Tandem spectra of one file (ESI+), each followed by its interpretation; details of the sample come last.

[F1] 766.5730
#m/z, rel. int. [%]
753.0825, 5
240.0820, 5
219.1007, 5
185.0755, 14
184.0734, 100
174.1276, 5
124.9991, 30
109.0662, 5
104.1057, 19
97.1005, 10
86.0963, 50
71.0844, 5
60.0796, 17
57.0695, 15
Level 3: PC O-36:5 | C44H80NO7P | [M+H]+. Sum composition; the individual chains are not resolved. tR 7.7 min.
Peak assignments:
- 219.1007 = C13H15O3+
- 184.0734 = C5H15NO4P+
- 174.1276 = C12H16N+
- 124.9991 = C2H6O4P+
- 97.1005 = C7H13+
- 86.0963 = C5H12N+
- 57.0695 = C4H9+

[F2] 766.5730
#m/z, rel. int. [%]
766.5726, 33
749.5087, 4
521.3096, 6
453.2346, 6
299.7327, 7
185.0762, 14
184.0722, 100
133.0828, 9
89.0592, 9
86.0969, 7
Lipid: PC O-36:5 (C44H80NO7P, [M+H]+). tR 7.7 min.
Peak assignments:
- 766.5726 = C44H81NO7P+ precursor
- 184.0722 = C5H15NO4P+
- 86.0969 = C5H12N+

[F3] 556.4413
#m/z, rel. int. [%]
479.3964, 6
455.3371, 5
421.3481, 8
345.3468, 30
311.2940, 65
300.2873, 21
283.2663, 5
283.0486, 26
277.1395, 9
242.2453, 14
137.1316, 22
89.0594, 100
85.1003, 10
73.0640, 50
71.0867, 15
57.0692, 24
Ion C28H62NO9+, likely [M+NH4]+ of C28H58O9; structure open. Likely class: Organooxygen compounds. (p = 1.00). tR 7.9 min.
Possible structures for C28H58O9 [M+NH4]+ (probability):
- Octaethylene glycol monododecyl ether, CCCCCCCCCCCCOCCOCCOCCOCCOCCOCCOCCOCCO, p=0.45
- CCCCCCOCCOCCOCCOCCOCCOCCOCCOCCOCCCCCC, p=0.06
- other, p=0.49
Peak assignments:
- 479.3964 = C26H55O7+ loss of C2H7NO2
- 137.1316 = C10H17+
- 89.0594 = C4H9O2+
- 85.1003 = C6H13+
- 73.0640 = C4H9O+
- 57.0692 = C4H9+

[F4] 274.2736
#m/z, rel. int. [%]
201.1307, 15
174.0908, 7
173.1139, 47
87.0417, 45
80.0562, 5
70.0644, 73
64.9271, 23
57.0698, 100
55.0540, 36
Ion C16H36NO2+, likely [M+H]+ of C16H35NO2; structure open. (p = 0.95). tR 7.7 min.
Possible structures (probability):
- Lauryldiethanolamine, CCCCCCCCCCCCN(CCO)CCO as [M+H]+, p=0.45
- Ethyl myristate, CCCCCCCCCCCCCC(=O)OCC as [M+NH4]+, p=0.07
- other, p=0.48
Peak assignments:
- 70.0644 = C4H8N+
- 57.0698 = C4H9+
- 55.0540 = C4H7+

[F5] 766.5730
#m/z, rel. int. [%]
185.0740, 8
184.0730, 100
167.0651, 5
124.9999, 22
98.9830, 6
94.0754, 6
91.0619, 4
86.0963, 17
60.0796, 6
Level 3: PC O-36:5 | C44H80NO7P | [M+H]+. Only the total of carbons and double bonds is known. tR 7.6 min.
Peak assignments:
- 184.0730 = C5H15NO4P+
- 124.9999 = C2H6O4P+
- 86.0963 = C5H12N+

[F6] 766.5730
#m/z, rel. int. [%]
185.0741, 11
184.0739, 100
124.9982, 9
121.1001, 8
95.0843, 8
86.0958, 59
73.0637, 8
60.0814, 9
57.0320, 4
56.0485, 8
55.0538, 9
Level 3: PC O-36:5 | C44H80NO7P | [M+H]+. tR 7.9 min.
Peak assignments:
- 184.0739 = C5H15NO4P+
- 86.0958 = C5H12N+
- 60.0814 = C3H10N+
- 56.0485 = C3H6N+
- 55.0538 = C4H7+

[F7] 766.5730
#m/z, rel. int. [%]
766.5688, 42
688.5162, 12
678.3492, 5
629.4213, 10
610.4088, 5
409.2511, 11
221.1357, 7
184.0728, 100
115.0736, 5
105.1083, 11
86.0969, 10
ether phosphatidylcholine; PC O-36:5; C44H80NO7P; [M+H]+. tR 7.8 min.
Peak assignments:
- 766.5688 = C44H81NO7P+ precursor
- 184.0728 = C5H15NO4P+
- 86.0969 = C5H12N+

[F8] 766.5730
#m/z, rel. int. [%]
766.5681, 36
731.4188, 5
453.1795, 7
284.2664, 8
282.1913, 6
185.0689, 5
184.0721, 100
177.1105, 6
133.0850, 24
[M+H]+ of PC O-36:5, C44H80NO7P (rule-based lipid annotation). Sum composition; the individual chains are not resolved. tR 7.9 min.
Peak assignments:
- 766.5681 = C44H81NO7P+ precursor
- 184.0721 = C9H12O4+•

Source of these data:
Organism: Tunicata
MS platform: 6545 Q-TOF LC/MS
Preparation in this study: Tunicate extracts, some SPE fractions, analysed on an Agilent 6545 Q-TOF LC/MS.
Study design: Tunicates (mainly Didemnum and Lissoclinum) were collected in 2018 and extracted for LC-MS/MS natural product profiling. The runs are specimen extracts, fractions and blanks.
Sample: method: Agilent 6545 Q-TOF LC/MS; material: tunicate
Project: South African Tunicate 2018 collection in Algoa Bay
